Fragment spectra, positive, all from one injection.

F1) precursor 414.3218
>30%: 89.0599,121.0650 [C8H9O+],165.0914 [C10H13O2+],225.1126 [C12H17O4+],271.1542 [C14H23O5+] | 10-30%: 85.1014 [C6H13+],93.0701 [C7H9+],133.0860,133.1013 [C10H13+],161.0965 [C11H13O+],179.1069 [C11H15O2+],207.1018 [C12H15O3+],209.1179 [C12H17O3+],397.2958 [C23H41O5+ (loss of NH3)] | <10%: 91.0546,105.0698,107.0860,123.0805 [C8H11O+],135.1169,143.0859,147.0807 [C10H11O+],151.1123 [C10H15O+],177.1125,183.1019 [C10H15O3+],189.0917 [C12H13O2+],227.1286,247.2055,291.2320
Result: Composition C23H44NO5+; not identified further. It comes off at 644 s.

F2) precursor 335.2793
>30%: 75.0444 [C3H7O2+],115.1119 [C7H15O+],149.0811 [C6H13O4+] | 10-30%: 93.0548 [C3H9O3+],95.0859 [C7H11+],107.0858 [C8H11+],109.1015 [C8H13+],123.0805 [C8H11O+],131.0703 [C6H11O3+],131.1069 [C7H15O2+],139.0754 [C8H11O2+] | <10%: 81.0700 [C6H9+],87.0442,113.0961 [C7H13O+],121.1012 [C9H13+],133.1017 [C10H13+],135.1179,137.0963 [C9H13O+],149.1173,163.1118,173.1336,197.1320,205.1439 [C10H21O4+],219.1351,223.1548 [C10H23O5+],303.1931,317.2101,317.2488
Result: Likely formula C18H38O5 ([M+H]+, ion C18H39O5+). Class: Glycerolipids. It comes off at 646 s.

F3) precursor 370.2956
>30%: 89.0599,121.0650 [C8H9O+],165.0914 [C10H13O2+],227.1283 [C12H19O4+] | 10-30%: 85.1014 [C6H13+],133.0862,142.1593,203.0472,328.0818,329.1862 | <10%: 81.0702,93.0701 [C7H9+],95.0493 [C6H7O+],95.0855 [C7H11+],100.1121,109.1012,119.0495,139.0756 [C8H11O2+],147.0808 [C10H11O+],183.1015,195.1207,209.1178,223.1163,291.2318,329.2447,335.2940,353.2685,353.3060
Result: Composition C21H40NO4+; not identified further. Class: Phenol ethers. It comes off at 645 s.

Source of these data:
Organism or sample type: Pseudo-nitzschia subpacifica
Instrument: Q-Exactive
Extract: filtered (DOM)
Material: culture dissolved organic matter
Dataset: Pseudonitzschia Metabolomes
Repository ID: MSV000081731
